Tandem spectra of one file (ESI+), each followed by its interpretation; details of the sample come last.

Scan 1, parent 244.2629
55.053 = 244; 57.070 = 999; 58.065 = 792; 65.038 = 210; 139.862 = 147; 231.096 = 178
Ion C15H34NO+, likely [M+H]+ of C15H33NO; structure open. Confidence 0.99. Retention 418 s.
Peaks:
- 58.065 C3H8N+
- 57.070 C4H9+
Possible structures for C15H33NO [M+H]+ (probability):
- laurixamine, CCCCCCCCCCCCOCCCN, p=49%
- something else, p=51%

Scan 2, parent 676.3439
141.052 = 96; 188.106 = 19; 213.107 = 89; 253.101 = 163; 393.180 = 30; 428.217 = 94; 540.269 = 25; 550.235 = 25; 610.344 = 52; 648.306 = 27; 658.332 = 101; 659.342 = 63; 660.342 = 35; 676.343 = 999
Best formula C36H43F2N7O4 as [M+H]+; not identified further. Retention 401 s.
Peaks:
- 676.343 C36H44F2N7O4+ (precursor)
- 659.342 C36H43F2N7O3+•
- 658.332 C36H42F2N7O3+ loss of H2O
- 648.306 C34H40F2N7O4+ loss of C2H4
- 550.235 C28H30F2N7O3+

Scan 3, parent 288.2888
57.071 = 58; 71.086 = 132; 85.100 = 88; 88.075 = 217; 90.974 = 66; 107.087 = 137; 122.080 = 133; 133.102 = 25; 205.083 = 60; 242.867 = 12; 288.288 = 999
Ion formula C17H38NO2+; adduct and structure open. Confidence 0.95. Retention 384 s.
Peaks:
- 288.288 C17H38NO2+ (precursor)
- 88.075 C4H10NO+
- 85.100 C6H13+
- 71.086 C5H11+
- 57.071 C4H9+
Possible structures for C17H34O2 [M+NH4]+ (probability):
- FA 17:0, CCCCCCCCCCCCCCCCC(=O)O, p=30%
- Methyl hexadecanoate, CCCCCCCCCCCCCCCC(=O)OC, p=12%
- something else, p=58%

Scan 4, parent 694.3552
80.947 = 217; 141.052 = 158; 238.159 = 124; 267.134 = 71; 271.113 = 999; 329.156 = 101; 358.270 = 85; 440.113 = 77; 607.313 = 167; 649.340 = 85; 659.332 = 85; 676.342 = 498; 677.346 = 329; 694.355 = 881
Formula only (level 4): C36H45F2N7O5, [M+H]+. Retention 354 s.
Peaks:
- 694.355 C36H46F2N7O5+ (precursor)
- 677.346 C36H45F2N7O4+•
- 676.342 C36H44F2N7O4+ loss of H2O
- 659.332 C36H44FN6O5+ loss of H2FN
- 440.113 C19H15FN7O5+

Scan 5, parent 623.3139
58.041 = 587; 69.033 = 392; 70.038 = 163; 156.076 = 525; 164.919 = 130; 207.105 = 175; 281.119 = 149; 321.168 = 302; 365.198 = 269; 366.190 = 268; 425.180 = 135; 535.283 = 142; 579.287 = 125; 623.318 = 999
Not annotated. Retention 396 s.

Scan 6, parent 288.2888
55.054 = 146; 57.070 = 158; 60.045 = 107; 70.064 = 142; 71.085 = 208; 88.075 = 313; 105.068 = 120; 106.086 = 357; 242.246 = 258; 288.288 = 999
Ion formula C17H38NO2+; adduct and structure open. Confidence 1.00. Retention 386 s.
Peaks:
- 288.288 C17H38NO2+ (precursor)
- 71.085 C5H11+
- 57.070 C4H9+
- 55.054 C4H7+

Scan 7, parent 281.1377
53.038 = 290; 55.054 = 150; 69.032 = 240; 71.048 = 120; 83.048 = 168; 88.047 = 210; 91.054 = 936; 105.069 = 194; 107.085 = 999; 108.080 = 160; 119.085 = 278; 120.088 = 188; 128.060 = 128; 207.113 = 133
Ion formula C15H21O5+; adduct and structure open. Confidence 0.98. Retention 455 s.
Peaks:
- 119.085 C9H11+
- 107.085 C8H11+
- 105.069 C8H9+
- 91.054 C7H7+
- 55.054 C4H7+
- 53.038 C4H5+

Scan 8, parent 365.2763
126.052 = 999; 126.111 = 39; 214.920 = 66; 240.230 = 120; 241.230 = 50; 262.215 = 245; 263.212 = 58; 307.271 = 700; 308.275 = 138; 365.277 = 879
[M+Na]+ of C19H38N2O3: Lauramidopropyl betaine, CCCCCCCCCCCC(=O)NCCC[N+](C)(C)CC(=O)[O-], or an isomer much like it. Confidence 0.92. Retention 379 s.
Peaks:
- 365.277 C19H38N2NaO3+ (precursor)
- 307.271 C17H36N2NaO+ loss of C2H2O2
- 263.212 C16H27N2O+
- 126.052 C4H9NNaO2+
Possible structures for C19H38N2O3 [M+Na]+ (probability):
- Lauramidopropyl betaine, CCCCCCCCCCCC(=O)NCCC[N+](C)(C)CC(=O)[O-], p=92%
- something else, p=8%

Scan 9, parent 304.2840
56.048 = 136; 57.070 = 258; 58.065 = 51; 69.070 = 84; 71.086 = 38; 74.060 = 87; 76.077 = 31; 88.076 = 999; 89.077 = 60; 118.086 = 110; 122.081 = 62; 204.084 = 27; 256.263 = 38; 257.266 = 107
Ion formula C17H38NO3+; adduct and structure open. Confidence 0.98. Retention 427 s.
Peaks:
- 122.081 C4H12NO3+
- 118.086 C5H12NO2+
- 88.076 C4H10NO+
- 74.060 C3H8NO+
- 69.070 C5H9+
- 58.065 C3H8N+
- 57.070 C4H9+
- 56.048 C3H6N+
Possible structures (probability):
- dodecyl-bis(2-hydroxyethyl)-(hydroxymethyl)azanium, CCCCCCCCCCCC[N+](CO)(CCO)CCO as [M]+, p=18%
- N,N-bis(2-hydroxyethyl)tridecan-1-amine oxide, CCCCCCCCCCCCC[N+]([O-])(CCO)CCO as [M+H]+, p=5%
- CCCCCCCCCCCCO[N+](C)(CCO)CCO as [M]+ (in silico), p=4%
- something else, p=73%

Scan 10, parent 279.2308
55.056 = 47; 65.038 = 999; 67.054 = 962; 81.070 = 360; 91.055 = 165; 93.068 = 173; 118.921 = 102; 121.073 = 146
Ion formula C18H31O2+; adduct and structure open. May be an in-source fragment. Confidence 0.99. Retention 436 s.
Peaks:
- 81.070 C6H9+
- 67.054 C5H7+
- 65.038 C5H5+

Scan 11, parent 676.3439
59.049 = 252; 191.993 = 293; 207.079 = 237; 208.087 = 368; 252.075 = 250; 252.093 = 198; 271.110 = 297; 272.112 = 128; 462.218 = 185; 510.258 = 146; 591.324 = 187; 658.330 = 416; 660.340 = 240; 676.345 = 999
Level 4: C40H48F2NO6+. Retention 411 s.
Peaks:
- 676.345 C40H48F2NO6+ (precursor)
- 658.330 C40H46F2NO5+ loss of H2O
- 271.110 C20H15O+
- 252.075 C17H10F2+•
- 208.087 C15H12O+•
- 207.079 C15H11O+
- 59.049 C3H7O+

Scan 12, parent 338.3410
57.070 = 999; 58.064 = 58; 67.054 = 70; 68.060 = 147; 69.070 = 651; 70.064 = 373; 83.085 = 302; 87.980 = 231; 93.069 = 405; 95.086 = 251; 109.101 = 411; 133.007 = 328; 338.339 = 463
Ion formula C22H44NO+; adduct and structure open. Confidence 0.91. Retention 373 s.
Peaks:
- 338.339 C22H44NO+ (precursor)
- 109.101 C8H13+
- 95.086 C7H11+
- 93.069 C7H9+
- 83.085 C6H11+
- 70.064 C4H8N+
- 69.070 C5H9+
- 67.054 C5H7+
- 58.064 C3H8N+
- 57.070 C4H9+
Possible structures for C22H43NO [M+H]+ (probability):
- N-butyloctadec-9-enamide, CCCCCCCCC=CCCCCCCCC(=O)NCCCC, p=4%
- 4-[(Z)-octadec-9-enyl]morpholine, CCCCCCCCC=CCCCCCCCCN1CCOCC1, p=4%
- something else, p=92%

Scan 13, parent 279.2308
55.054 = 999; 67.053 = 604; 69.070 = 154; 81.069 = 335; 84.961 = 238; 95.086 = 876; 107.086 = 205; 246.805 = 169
Ion formula C18H31O2+; adduct and structure open. May be an in-source fragment. Confidence 1.00. Retention 439 s.
Peaks:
- 107.086 C8H11+
- 95.086 C7H11+
- 81.069 C6H9+
- 69.070 C5H9+
- 55.054 C4H7+

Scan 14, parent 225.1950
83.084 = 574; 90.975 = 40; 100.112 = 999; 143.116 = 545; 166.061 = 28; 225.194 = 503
Dicyclohexylurea, O=C(NC1CCCCC1)NC1CCCCC1; C13H24N2O, [M+H]+. No standard was run. Confidence 0.97. Retention 343 s.
Peaks:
- 225.194 C13H25N2O+ (precursor)
- 100.112 C6H14N+ (*NC1CCCCC1)
- 83.084 C6H11+ (*C1CCCCC1)
Possible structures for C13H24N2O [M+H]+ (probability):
- Dicyclohexylurea, O=C(NC1CCCCC1)NC1CCCCC1, p=97%
- something else, p=3%

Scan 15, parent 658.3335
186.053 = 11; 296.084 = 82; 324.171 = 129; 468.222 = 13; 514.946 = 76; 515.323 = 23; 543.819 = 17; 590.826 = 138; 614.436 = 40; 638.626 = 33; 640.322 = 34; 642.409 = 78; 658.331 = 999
No annotation. Retention 432 s.

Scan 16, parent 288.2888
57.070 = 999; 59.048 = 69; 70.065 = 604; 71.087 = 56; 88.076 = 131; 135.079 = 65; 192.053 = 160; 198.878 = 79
Ion formula C17H38NO2+; adduct and structure open. Class: Fatty Acyls. Confidence 1.00. Retention 398 s.
Peaks:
- 59.048 C3H7O+
- 57.070 C4H9+

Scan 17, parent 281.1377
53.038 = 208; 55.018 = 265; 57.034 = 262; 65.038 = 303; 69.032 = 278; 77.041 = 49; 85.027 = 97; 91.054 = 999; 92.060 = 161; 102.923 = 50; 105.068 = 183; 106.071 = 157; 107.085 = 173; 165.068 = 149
Ion formula C15H21O5+; adduct and structure open. Confidence 0.94. Retention 457 s.
Peaks:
- 107.085 C8H11+
- 91.054 C7H7+
- 69.032 C4H5O+
- 65.038 C5H5+
- 57.034 C3H5O+
- 55.018 C3H3O+
- 53.038 C4H5+
Possible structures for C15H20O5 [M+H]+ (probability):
- CC1(C)OC2COC(OCc3ccccc3)C(O)C2O1, p=15%
- CC1(C)OC2OC(CO)C(OCc3ccccc3)C2O1, p=4%
- something else, p=81%

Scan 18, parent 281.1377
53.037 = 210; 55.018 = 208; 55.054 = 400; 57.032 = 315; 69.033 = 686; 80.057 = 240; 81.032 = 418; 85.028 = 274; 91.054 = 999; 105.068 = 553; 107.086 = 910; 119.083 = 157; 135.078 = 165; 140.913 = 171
Ion formula C15H21O5+; adduct and structure open. Confidence 0.97. Retention 459 s.
Peaks:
- 107.086 C8H11+
- 91.054 C7H7+
- 85.028 C4H5O2+
- 69.033 C4H5O+
- 55.054 C4H7+
- 55.018 C3H3O+

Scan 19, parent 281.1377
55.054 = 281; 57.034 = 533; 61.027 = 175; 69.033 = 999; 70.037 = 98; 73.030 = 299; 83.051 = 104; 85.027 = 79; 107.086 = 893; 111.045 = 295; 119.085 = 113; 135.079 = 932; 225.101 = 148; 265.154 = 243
Ion formula C15H21O5+; adduct and structure open. Confidence 1.00. Retention 461 s.
Peaks:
- 119.085 C9H11+
- 111.045 C6H7O2+
- 107.086 C8H11+
- 85.027 C4H5O2+
- 69.033 C4H5O+
- 57.034 C3H5O+
- 55.054 C4H7+
Possible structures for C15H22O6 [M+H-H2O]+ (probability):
- Cc1ccc(C2OC(CO)C(O)C(C(O)CO)O2)cc1C, p=18%
- Cc1ccc(C2OCC(O)C(C(O)C(O)CO)O2)cc1C, p=8%
- something else, p=74%

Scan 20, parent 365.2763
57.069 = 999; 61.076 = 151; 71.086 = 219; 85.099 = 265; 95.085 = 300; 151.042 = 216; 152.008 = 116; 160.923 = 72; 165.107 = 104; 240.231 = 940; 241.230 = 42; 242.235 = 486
[M+Na]+ of C19H38N2O3: Lauramidopropyl betaine, CCCCCCCCCCCC(=O)NCCC[N+](C)(C)CC(=O)[O-], or an isomer much like it. Confidence 0.95. Retention 376 s.
Peaks:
- 240.231 C15H30NO+
- 95.085 C7H11+
- 71.086 C5H11+
- 61.076 C2H9N2+
- 57.069 C4H9+
Possible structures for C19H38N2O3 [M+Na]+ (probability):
- Lauramidopropyl betaine, CCCCCCCCCCCC(=O)NCCC[N+](C)(C)CC(=O)[O-], p=95%
- something else, p=5%

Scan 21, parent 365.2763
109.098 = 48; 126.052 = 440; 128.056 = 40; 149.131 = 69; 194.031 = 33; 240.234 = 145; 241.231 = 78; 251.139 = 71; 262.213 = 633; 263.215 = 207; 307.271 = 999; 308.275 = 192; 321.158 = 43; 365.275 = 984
[M+Na]+ of C19H38N2O3: Lauramidopropyl betaine, CCCCCCCCCCCC(=O)NCCC[N+](C)(C)CC(=O)[O-], or an isomer much like it. Class: Carboxylic acids and derivatives. Confidence 0.90. Retention 376 s.
Peaks:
- 365.275 C19H38N2NaO3+ (precursor)
- 307.271 C17H36N2NaO+ loss of C2H2O2
- 262.213 C15H29NNaO+
- 126.052 C4H9NNaO2+
Possible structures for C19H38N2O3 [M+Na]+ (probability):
- Lauramidopropyl betaine, CCCCCCCCCCCC(=O)NCCC[N+](C)(C)CC(=O)[O-], p=90%
- something else, p=10%

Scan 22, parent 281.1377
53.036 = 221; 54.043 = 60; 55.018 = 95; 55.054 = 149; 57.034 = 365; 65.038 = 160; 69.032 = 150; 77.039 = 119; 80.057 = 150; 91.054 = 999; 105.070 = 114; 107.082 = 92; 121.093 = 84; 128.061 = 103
Ion formula C15H21O5+; adduct and structure open. Confidence 0.94. Retention 459 s.
Peaks:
- 128.061 C10H8+•
- 105.070 C8H9+
- 91.054 C7H7+
- 77.039 C6H5+
- 65.038 C5H5+
- 57.034 C3H5O+
- 55.054 C4H7+
- 55.018 C3H3O+
Possible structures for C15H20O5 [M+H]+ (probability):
- CC1(C)OC2COC(OCc3ccccc3)C(O)C2O1, p=15%
- CC1(C)OC2OC(CO)C(OCc3ccccc3)C2O1, p=4%
- something else, p=81%

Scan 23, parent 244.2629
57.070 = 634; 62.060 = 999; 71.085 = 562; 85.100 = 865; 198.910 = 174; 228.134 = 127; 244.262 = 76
Ion C15H34NO+, likely [M+H]+ of C15H33NO; structure open. Confidence 0.98. Retention 400 s.
Peaks:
- 244.262 C15H34NO+ (precursor)
- 85.100 C6H13+
- 71.085 C5H11+
- 62.060 C2H8NO+
- 57.070 C4H9+
Possible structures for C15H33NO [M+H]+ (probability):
- 2-(tridecan-2-ylamino)ethanol, CCCCCCCCCCCC(C)NCCO, p=16%
- something else, p=84%

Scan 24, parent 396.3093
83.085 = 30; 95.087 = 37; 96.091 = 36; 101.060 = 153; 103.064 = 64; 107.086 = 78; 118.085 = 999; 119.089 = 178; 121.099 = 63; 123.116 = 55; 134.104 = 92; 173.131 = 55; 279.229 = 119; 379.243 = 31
Ion formula C23H42NO4+; adduct and structure open. Confidence 0.96. Retention 435 s.
Peaks:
- 123.116 C9H15+
- 118.085 C5H12NO2+
- 107.086 C8H11+
- 101.060 C5H9O2+

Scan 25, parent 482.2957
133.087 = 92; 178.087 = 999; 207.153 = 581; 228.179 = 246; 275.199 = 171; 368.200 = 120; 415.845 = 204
Unknown. Retention 390 s.

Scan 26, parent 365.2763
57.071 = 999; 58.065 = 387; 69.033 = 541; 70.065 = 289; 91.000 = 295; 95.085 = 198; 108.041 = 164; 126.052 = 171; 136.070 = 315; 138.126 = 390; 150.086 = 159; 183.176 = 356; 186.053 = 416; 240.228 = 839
[M+Na]+ of C19H38N2O3: Lauramidopropyl betaine, CCCCCCCCCCCC(=O)NCCC[N+](C)(C)CC(=O)[O-], or an isomer much like it. Confidence 1.00. Retention 378 s.
Peaks:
- 138.126 C7H17NNa+
- 126.052 C4H9NNaO2+
- 108.041 C4H7NNaO+
- 95.085 C7H11+
- 70.065 C4H8N+
- 69.033 C4H5O+
- 58.065 C3H8N+
- 57.071 C4H9+
Possible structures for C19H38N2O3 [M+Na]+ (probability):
- Lauramidopropyl betaine, CCCCCCCCCCCC(=O)NCCC[N+](C)(C)CC(=O)[O-], p=100%
- something else, p=0%

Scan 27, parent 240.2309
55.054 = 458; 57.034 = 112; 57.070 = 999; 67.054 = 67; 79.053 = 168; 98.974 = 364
Ion formula C15H30NO+; adduct and structure open. May be an in-source fragment. Confidence 1.00. Retention 380 s.
Peaks:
- 67.054 C5H7+
- 57.070 C4H9+
- 57.034 C3H5O+
- 55.054 C4H7+

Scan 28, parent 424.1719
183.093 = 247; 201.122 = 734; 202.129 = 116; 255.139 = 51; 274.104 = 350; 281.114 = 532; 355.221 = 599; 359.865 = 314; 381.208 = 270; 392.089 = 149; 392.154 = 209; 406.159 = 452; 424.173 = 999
No confident match or formula. Retention 400 s.

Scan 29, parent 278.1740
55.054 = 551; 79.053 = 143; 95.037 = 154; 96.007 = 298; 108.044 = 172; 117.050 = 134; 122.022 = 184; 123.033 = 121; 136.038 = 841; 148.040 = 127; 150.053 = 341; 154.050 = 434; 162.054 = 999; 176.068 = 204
Ion C16H24NO3+, likely [M+H]+ of C16H23NO3; structure open. Confidence 0.93. Retention 469 s.
Peaks:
- 162.054 C9H8NO2+
- 154.050 C7H8NO3+
- 148.040 C8H6NO2+
- 136.038 C7H6NO2+
- 108.044 C6H6NO+
- 96.007 C4H2NO2+
- 95.037 C5H5NO+•
- 79.053 C6H7+
- 55.054 C4H7+

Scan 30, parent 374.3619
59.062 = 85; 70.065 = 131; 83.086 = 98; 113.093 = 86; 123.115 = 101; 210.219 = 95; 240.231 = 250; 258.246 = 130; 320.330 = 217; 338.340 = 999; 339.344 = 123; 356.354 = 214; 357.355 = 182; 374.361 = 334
Ion C22H48NO3+, likely [M+H]+ of C22H47NO3; structure open. Confidence 0.94. Retention 377 s.
Peaks:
- 374.361 C22H48NO3+ (precursor)
- 338.340 C22H44NO+ loss of 2 H2O
- 320.330 C22H42N+ loss of 3 H2O
- 83.086 C6H11+
- 70.065 C4H8N+

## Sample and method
Listed for the study as a whole: Tolypocladium inflatum, Tolypocladium geodes, Tolypocladium cylindrosporum, Tolypocladium tundrense
MS platform: 6545 Q-TOF LC/MS
Preparation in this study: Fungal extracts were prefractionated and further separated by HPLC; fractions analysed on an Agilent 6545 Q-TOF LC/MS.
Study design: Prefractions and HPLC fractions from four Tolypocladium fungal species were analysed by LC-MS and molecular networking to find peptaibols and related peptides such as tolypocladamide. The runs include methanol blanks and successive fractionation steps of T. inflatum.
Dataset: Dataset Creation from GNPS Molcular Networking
